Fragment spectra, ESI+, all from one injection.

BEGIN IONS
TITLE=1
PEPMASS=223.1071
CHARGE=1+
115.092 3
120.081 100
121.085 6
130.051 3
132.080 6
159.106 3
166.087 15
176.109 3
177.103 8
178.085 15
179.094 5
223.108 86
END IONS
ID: Ion C11H15N2O3+, likely [M+H]+ of C11H14N2O3; structure open. (p = 0.85). Retention time: 48 s.
Candidates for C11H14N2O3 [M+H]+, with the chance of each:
- Glycyl-phenylalanine, NCC(=O)NC(Cc1ccccc1)C(=O)O 0.25
- 2-(methylcarbamoylamino)-3-phenylpropanoic acid, CNC(=O)NC(Cc1ccccc1)C(=O)O 0.06
- other 0.69
Peaks:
- m/z 223.108 C11H15N2O3+ precursor
- m/z 178.085 C10H12NO2+ (CH3NO lost)
- m/z 177.103 C10H13N2O+ (CH2O2 lost)
- m/z 166.087 C9H12NO2+ (C2H3NO lost)
- m/z 132.080 C9H10N+ (C2H5NO3 lost)
- m/z 120.081 C8H10N+ (C3H5NO3 lost)

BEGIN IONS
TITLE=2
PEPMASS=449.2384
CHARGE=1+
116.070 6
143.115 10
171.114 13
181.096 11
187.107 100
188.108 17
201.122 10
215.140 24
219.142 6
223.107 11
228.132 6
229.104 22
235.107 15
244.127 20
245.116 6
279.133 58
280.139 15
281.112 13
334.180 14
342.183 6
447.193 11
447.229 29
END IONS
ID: Ion C22H33N4O6+, likely [M+H]+ of C22H32N4O6; structure open. (p = 0.93). Retention time: 136 s.
Peaks:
- m/z 342.183 C19H24N3O3+ (C3H9NO3 lost)
- m/z 281.112 C13H17N2O5+ (C9H16N2O lost)
- m/z 279.133 C14H19N2O4+ (C8H14N2O2 lost)
- m/z 245.116 C15H17O3+
- m/z 244.127 C10H18N3O4+
- m/z 235.107 C12H15N2O3+
- m/z 229.104 C11H17O5+
- m/z 228.132 C10H18N3O3+
- m/z 223.107 C11H15N2O3+
- m/z 219.142 C8H19N4O3+
- m/z 215.140 C10H19N2O3+
- m/z 201.122 C9H17N2O3+
- m/z 187.107 C8H15N2O3+
- m/z 181.096 C9H13N2O2+
- m/z 171.114 C8H15N2O2+
- m/z 116.070 C5H10NO2+

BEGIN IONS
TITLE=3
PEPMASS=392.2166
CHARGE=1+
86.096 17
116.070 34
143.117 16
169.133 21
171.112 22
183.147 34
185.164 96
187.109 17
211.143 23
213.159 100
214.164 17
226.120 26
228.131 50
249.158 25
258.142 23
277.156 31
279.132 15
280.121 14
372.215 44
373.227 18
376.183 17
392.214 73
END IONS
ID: Ion C20H30N3O5+, likely [M+H]+ of C20H29N3O5; structure open. (p = 0.93). Retention time: 136 s.
Peaks:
- m/z 392.214 C20H30N3O5+ precursor
- m/z 376.183 C19H26N3O5+ (CH4 lost)
- m/z 279.132 C14H19N2O4+ (C6H11NO lost)
- m/z 277.156 C15H21N2O3+ (C5H9NO2 lost)
- m/z 258.142 C11H20N3O4+ (C9H10O lost)
- m/z 249.158 C14H21N2O2+ (C6H9NO3 lost)
- m/z 228.131 C10H18N3O3+ (C10H12O2 lost)
- m/z 213.159 C11H21N2O2+ (C9H9NO3 lost)
- m/z 211.143 C11H19N2O2+ (C9H11NO3 lost)
- m/z 185.164 C10H21N2O+
- m/z 183.147 C10H19N2O+
- m/z 171.112 C8H15N2O2+
- m/z 169.133 C9H17N2O+
- m/z 143.117 C7H15N2O+
- m/z 116.070 C5H10NO2+
- m/z 86.096 C5H12N+

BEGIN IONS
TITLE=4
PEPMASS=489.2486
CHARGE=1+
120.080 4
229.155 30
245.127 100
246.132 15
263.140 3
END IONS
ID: The ion is C28H33N4O4+. Class: Carboxylic acids and derivatives. (p = 1.00). Retention time: 171 s.
Peaks:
- m/z 245.127 C14H17N2O2+
- m/z 229.155 C11H21N2O3+

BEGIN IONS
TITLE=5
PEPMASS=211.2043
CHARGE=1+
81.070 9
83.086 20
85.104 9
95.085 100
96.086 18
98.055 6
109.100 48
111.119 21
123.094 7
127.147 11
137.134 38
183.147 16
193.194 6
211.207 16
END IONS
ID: Best ion formula, uncertain: C14H27O+. (p = 0.61). Retention time: 420 s.
Peaks:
- m/z 211.207 C14H27O+ precursor
- m/z 193.194 C14H25+ (H2O lost)
- m/z 137.134 C10H17+ (C4H10O lost)
- m/z 127.147 C9H19+ (C5H8O lost)
- m/z 109.100 C8H13+ (C6H14O lost)
- m/z 95.085 C7H11+ (C7H16O lost)
- m/z 83.086 C6H11+ (C8H16O lost)
- m/z 81.070 C6H9+ (C8H18O lost)

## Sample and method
Source: Staphylococcus epidermidis
Acquired on: maXis
Extract: methanol
Medium: Tryptic Soy Broth
Material: bacterial culture supernatant extract
Setting: healthy human skin isolate
Title: Staphylococcus healthy skin isolates
